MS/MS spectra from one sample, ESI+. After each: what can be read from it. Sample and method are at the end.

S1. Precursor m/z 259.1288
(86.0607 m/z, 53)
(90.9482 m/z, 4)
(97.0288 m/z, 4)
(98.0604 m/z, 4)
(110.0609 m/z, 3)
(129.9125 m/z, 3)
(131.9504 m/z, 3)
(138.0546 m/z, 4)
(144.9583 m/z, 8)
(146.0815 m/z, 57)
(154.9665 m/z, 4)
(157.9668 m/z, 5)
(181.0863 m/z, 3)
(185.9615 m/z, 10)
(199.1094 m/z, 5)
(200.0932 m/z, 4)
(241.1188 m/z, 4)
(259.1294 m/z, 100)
Likely formula C11H18N2O5 ([M+H]+, ion C11H19N2O5+). Likely class: Carboxylic acids and derivatives. RT 39 s.
Fragment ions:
259.1294 = precursor
241.1188 = C11H17N2O4+ (H2O lost)
200.0932 = C9H14NO4+ (C2H5NO lost)
199.1094 = C9H15N2O3+ (C2H4O2 lost)
181.0863 = C10H13O3+ (CH6N2O2 lost)
146.0815 = C6H12NO3+ (C5H7NO2 lost)
138.0546 = C7H8NO2+ (C4H11NO3 lost)
110.0609 = C6H8NO+ (C5H11NO4 lost)
98.0604 = C5H8NO+ (C6H11NO4 lost)
97.0288 = C5H5O2+ (C6H14N2O3 lost)
86.0607 = C4H8NO+ (C7H11NO4 lost)

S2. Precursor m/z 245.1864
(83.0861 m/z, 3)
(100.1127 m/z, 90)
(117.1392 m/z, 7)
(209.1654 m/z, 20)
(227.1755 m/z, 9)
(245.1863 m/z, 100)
Likely formula C12H24N2O3 ([M+H]+, ion C12H25N2O3+). RT 67 s.
Fragment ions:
245.1863 = precursor
227.1755 = C12H23N2O2+ (H2O lost)
209.1654 = C12H21N2O+ (2 H2O lost)
117.1392 = C6H17N2+ (C6H8O3 lost)
100.1127 = C6H14N+ (C6H11NO3 lost)
Structure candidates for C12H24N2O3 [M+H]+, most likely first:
6-(6-aminohexylamino)-6-oxohexanoic acid, NCCCCCCNC(=O)CCCCC(=O)O (in silico) (0.22)
other (0.78)

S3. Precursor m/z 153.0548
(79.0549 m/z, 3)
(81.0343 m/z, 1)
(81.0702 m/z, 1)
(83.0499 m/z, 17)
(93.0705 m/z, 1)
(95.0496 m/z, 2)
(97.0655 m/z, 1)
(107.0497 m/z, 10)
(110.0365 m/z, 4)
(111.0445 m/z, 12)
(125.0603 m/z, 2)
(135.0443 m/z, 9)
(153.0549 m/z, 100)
Likely formula C8H8O3 ([M+H]+, ion C8H9O3+). RT 79 s.
Fragment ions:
153.0549 = precursor
135.0443 = C8H7O2+ (H2O lost)
125.0603 = C7H9O2+ (CO lost)
111.0445 = C6H7O2+ (C2H2O lost)
110.0365 = C6H6O2+•
107.0497 = C7H7O+ (CH2O2 lost)
95.0496 = C6H7O+ (C2H2O2 lost)
83.0499 = C5H7O+ (C3H2O2 lost)
79.0549 = C6H7+ (C2H2O3 lost)

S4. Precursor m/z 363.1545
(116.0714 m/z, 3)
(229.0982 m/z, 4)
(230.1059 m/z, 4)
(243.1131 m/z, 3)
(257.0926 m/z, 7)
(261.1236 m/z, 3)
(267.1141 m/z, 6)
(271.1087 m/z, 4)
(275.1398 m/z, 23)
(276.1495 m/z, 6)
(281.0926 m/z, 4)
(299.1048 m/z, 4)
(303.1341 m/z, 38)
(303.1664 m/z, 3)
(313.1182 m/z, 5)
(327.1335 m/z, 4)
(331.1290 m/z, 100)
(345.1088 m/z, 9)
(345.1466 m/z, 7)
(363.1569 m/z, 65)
Likely formula C18H22N2O6 ([M+H]+, ion C18H23N2O6+). RT 161 s.
Fragment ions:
363.1569 = precursor
345.1466 = C18H21N2O5+ (H2O lost)
331.1290 = C17H19N2O5+ (CH4O lost)
313.1182 = C17H17N2O4+ (CH6O2 lost)
303.1341 = C16H19N2O4+ (C2H4O2 lost)
281.0926 = C16H13N2O3+ (C2H10O3 lost)
275.1398 = C15H19N2O3+ (C3H4O3 lost)
271.1087 = C15H15N2O3+ (C3H8O3 lost)
267.1141 = C16H15N2O2+ (C2H8O4 lost)
257.0926 = C14H13N2O3+ (C4H10O3 lost)
229.0982 = C13H13N2O2+ (C5H10O4 lost)

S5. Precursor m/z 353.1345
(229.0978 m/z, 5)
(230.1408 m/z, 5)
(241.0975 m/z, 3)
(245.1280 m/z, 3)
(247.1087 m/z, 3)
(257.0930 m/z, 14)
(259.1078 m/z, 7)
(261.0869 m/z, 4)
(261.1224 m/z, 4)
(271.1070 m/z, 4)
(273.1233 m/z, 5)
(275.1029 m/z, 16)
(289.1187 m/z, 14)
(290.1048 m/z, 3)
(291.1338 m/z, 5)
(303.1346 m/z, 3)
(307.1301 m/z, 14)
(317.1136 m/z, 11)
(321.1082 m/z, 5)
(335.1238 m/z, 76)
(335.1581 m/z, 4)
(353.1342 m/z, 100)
Likely formula C16H20N2O7 ([M+H]+, ion C16H21N2O7+). RT 162 s.
Fragment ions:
353.1342 = precursor
335.1238 = C16H19N2O6+ (H2O lost)
321.1082 = C15H17N2O6+ (CH4O lost)
317.1136 = C16H17N2O5+ (2 H2O lost)
307.1301 = C15H19N2O5+ (CH2O2 lost)
291.1338 = C15H19N2O4+ (CH2O3 lost)
290.1048 = C15H16NO5+ (CH5NO2 lost)
289.1187 = C15H17N2O4+ (CH2O2 + H2O lost)
275.1029 = C14H15N2O4+ (C2H6O3 lost)
273.1233 = C15H17N2O3+ (CH4O4 lost)
261.0869 = C13H13N2O4+ (C3H8O3 lost)
259.1078 = C14H15N2O3+ (C2H6O4 lost)
257.0930 = C14H13N2O3+ (C2H8O4 lost)
247.1087 = C13H15N2O3+ (C3H6O4 lost)
229.0978 = C13H13N2O2+ (C3H8O5 lost)

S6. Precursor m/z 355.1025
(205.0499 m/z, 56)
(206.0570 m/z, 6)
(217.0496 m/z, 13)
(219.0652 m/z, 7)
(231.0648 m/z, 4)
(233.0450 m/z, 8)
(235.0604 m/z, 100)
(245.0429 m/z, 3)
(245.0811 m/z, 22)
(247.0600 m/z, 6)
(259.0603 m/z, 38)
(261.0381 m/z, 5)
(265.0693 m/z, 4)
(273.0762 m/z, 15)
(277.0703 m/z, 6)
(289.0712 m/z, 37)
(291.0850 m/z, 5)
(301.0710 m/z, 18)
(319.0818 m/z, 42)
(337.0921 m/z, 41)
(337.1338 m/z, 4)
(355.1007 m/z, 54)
[M+H]+ of C16H18O9. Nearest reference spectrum Isobiflorin, O=c1cc(C)oc2c(C3OC(CO)C(O)C(O)C3O)c(O)cc(O)c12; the fit is partial, so an isomer is as likely. Compound class: Organic oxygen compounds / Organooxygen compounds. RT 165 s.
Fragment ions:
355.1007 = precursor
337.0921 = C16H17O8+ (H2O lost)
319.0818 = C16H15O7+ (2 H2O lost)
301.0710 = C16H13O6+ (3 H2O lost)
289.0712 = C15H13O6+ (CH6O3 lost)
277.0703 = C14H13O6+ (C2H6O3 lost)
273.0762 = C15H13O5+ (CH6O4 lost)
259.0603 = C14H11O5+ (C2H8O4 lost)
247.0600 = C13H11O5+ (C3H8O4 lost)
245.0811 = C14H13O4+ (C2H6O5 lost)
235.0604 = C12H11O5+ (C4H8O4 lost)
233.0450 = C12H9O5+ (C4H10O4 lost)
231.0648 = C13H11O4+ (C3H8O5 lost)
219.0652 = C12H11O4+ (C4H8O5 lost)
217.0496 = C12H9O4+ (C4H10O5 lost)
205.0499 = C11H9O4+ (C5H10O5 lost)

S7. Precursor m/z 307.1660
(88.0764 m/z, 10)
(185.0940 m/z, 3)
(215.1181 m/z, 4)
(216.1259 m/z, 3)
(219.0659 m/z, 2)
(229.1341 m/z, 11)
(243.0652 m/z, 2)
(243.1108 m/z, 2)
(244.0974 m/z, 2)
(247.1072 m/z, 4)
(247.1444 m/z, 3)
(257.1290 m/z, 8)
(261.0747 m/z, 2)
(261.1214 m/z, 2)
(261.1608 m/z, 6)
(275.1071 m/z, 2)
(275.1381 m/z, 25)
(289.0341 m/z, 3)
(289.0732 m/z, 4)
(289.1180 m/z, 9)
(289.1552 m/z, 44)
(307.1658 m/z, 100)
The ion is C16H23N2O4+. RT 171 s.
Fragment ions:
307.1658 = precursor
289.1552 = C16H21N2O3+ (H2O lost)
261.1608 = C15H21N2O2+ (CH2O2 lost)
257.1290 = C15H17N2O2+ (CH6O2 lost)
247.1444 = C14H19N2O2+ (C2H4O2 lost)
247.1072 = C13H15N2O3+ (C3H8O lost)
244.0974 = C14H14NO3+ (C2H9NO lost)
229.1341 = C14H17N2O+ (C2H6O3 lost)
219.0659 = C12H11O4+ (C4H12N2 lost)
215.1181 = C13H15N2O+ (C3H8O3 lost)
88.0764 = C4H10NO+

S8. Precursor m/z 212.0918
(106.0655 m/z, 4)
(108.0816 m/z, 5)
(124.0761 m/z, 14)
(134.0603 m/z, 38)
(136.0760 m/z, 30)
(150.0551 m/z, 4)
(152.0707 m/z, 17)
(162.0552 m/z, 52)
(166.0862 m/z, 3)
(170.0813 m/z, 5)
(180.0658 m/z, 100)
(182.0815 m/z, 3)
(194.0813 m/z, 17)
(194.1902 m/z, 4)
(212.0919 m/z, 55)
The ion is C10H14NO4+. RT 172 s.
Fragment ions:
212.0919 = precursor
194.0813 = C10H12NO3+ (H2O lost)
180.0658 = C9H10NO3+ (CH4O lost)
170.0813 = C8H12NO3+ (C2H2O lost)
162.0552 = C9H8NO2+ (CH6O2 lost)
152.0707 = C8H10NO2+ (C2H4O2 lost)
136.0760 = C8H10NO+ (C2H4O3 lost)
134.0603 = C8H8NO+ (C2H6O3 lost)
124.0761 = C7H10NO+ (C3H4O3 lost)
108.0816 = C7H10N+ (C3H4O4 lost)

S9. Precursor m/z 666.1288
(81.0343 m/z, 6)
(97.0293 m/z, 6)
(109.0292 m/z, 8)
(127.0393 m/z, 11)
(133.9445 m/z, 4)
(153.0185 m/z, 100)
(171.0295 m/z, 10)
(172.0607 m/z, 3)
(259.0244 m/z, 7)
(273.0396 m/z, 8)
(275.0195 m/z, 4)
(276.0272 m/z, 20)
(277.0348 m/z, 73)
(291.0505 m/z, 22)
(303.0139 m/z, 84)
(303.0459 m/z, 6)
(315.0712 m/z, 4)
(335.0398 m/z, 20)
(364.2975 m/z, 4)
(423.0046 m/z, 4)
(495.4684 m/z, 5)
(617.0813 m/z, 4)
Likely formula C28H24O18 ([M+NH4]+, ion C28H28NO18+). Likely class: Tannins. RT 173 s.
Fragment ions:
617.0813 = C27H21O17+ (CH7NO lost)
423.0046 = C13H11O16+
335.0398 = C15H11O9+
315.0712 = C13H15O9+
291.0505 = C14H11O7+
277.0348 = C13H9O7+
276.0272 = C13H8O7+•
275.0195 = C13H7O7+
273.0396 = C14H9O6+
259.0244 = C13H7O6+
171.0295 = C7H7O5+
153.0185 = C7H5O4+
127.0393 = C6H7O3+
109.0292 = C6H5O2+
97.0293 = C5H5O2+
81.0343 = C5H5O+
Structure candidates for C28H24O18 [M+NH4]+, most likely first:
COC1OC2COC(=O)c3cc(O)c(O)c(O)c3-c3c(cc(O)c(O)c3O)C(=O)OC2C(OC(=O)c2cc(O)c(O)c(O)c2)C1O (in silico) (0.04)
COC1OC2COC(=O)c3cc(O)c(O)c(O)c3-c3c(cc(O)c(O)c3O)C(=O)OC(C2O)C1OC(=O)c1cc(O)c(O)c(O)c1 (in silico) (0.03)
COC1OC(COC(=O)c2cc(O)c(O)c(O)c2)C2OC(=O)c3cc(O)c(O)c(O)c3-c3c(cc(O)c(O)c3O)C(=O)OC2C1O (in silico) (0.03)
other (0.90)

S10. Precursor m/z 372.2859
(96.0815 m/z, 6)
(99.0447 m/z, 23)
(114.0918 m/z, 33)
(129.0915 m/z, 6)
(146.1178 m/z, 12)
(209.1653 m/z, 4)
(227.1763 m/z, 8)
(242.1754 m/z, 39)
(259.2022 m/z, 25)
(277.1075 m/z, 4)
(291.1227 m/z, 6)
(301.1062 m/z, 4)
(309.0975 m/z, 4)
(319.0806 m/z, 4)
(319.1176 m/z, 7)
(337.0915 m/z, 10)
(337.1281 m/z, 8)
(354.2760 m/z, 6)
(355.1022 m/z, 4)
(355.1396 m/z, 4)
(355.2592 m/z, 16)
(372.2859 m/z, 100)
Likely formula C19H37N3O4 ([M+H]+, ion C19H38N3O4+). Likely class: Fatty Acyls. RT 178 s.
Fragment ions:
372.2859 = precursor
355.2592 = C19H35N2O4+ (NH3 lost)
354.2760 = C19H36N3O3+ (H2O lost)
259.2022 = C13H27N2O3+ (C6H11NO lost)
242.1754 = C13H24NO3+ (C6H14N2O lost)
227.1763 = C12H23N2O2+ (C7H15NO2 lost)
209.1653 = C12H21N2O+ (C7H17NO3 lost)
146.1178 = C7H16NO2+
129.0915 = C7H13O2+
114.0918 = C6H12NO+
99.0447 = C5H7O2+
96.0815 = C6H10N+
Structure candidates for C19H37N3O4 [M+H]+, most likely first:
COC(=O)CCCCCNC(=O)CCCCCNC(=O)CCCCCN (in silico) (0.17)
other (0.83)

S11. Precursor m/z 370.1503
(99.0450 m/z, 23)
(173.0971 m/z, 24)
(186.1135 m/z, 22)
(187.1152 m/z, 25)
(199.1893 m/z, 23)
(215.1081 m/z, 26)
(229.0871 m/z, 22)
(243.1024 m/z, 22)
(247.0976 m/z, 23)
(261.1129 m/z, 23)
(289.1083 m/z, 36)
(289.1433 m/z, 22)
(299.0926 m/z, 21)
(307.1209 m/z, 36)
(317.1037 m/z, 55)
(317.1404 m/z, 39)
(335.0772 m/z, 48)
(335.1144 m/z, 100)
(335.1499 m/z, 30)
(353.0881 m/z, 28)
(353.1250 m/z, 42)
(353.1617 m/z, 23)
The ion is C17H24NO8+. RT 181 s.
Fragment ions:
353.1250 = C17H21O8+ (NH3 lost)
335.1144 = C17H19O7+ (H2O + NH3 lost)
317.1037 = C17H17O6+ (2 H2O + NH3 lost)
299.0926 = C17H15O5+ (H9NO3 lost)
289.1083 = C16H17O5+ (CH7NO3 lost)
261.1129 = C15H17O4+ (C2H7NO4 lost)
247.0976 = C14H15O4+ (C3H9NO4 lost)
243.1024 = C15H15O3+ (C2H9NO5 lost)
229.0871 = C14H13O3+ (C3H11NO5 lost)
215.1081 = C14H15O2+ (C3H9NO6 lost)
186.1135 = C9H16NO3+ (C8H8O5 lost)
173.0971 = C12H13O+ (C5H11NO7 lost)
99.0450 = C5H7O2+

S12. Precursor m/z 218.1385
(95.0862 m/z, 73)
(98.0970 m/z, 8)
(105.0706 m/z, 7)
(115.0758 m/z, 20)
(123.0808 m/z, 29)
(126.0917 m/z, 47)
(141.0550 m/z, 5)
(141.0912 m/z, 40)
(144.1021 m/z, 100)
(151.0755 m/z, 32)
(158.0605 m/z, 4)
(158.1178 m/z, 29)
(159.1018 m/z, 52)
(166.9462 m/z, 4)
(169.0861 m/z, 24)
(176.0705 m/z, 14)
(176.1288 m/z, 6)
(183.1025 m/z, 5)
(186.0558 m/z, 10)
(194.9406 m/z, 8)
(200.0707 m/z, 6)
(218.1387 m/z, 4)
The ion is C10H20NO4+. RT 182 s.
Fragment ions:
218.1387 = precursor
183.1025 = C10H15O3+ (H2O + NH3 lost)
176.1288 = C8H18NO3+ (C2H2O lost)
169.0861 = C9H13O3+ (CH7NO lost)
159.1018 = C8H15O3+ (C2H5NO lost)
158.1178 = C8H16NO2+ (C2H4O2 lost)
151.0755 = C9H11O2+ (CH9NO2 lost)
144.1021 = C7H14NO2+ (C3H6O2 lost)
141.0912 = C8H13O2+ (C2H7NO2 lost)
141.0550 = C7H9O3+ (C3H11NO lost)
126.0917 = C7H12NO+ (C3H8O3 lost)
123.0808 = C8H11O+ (C2H9NO3 lost)
115.0758 = C6H11O2+ (C4H9NO2 lost)
105.0706 = C8H9+ (C2H11NO4 lost)
98.0970 = C6H12N+ (C4H8O4 lost)
95.0862 = C7H11+ (C3H9NO4 lost)

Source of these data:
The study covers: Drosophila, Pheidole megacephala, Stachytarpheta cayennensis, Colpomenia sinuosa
Instrument: Q Exactive
Material: seawater dissolved organic matter
Latitude and longitude as deposited: 21.62 N, 158.01 W
Method: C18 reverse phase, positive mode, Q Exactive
Extract: methanol (100%)
Title: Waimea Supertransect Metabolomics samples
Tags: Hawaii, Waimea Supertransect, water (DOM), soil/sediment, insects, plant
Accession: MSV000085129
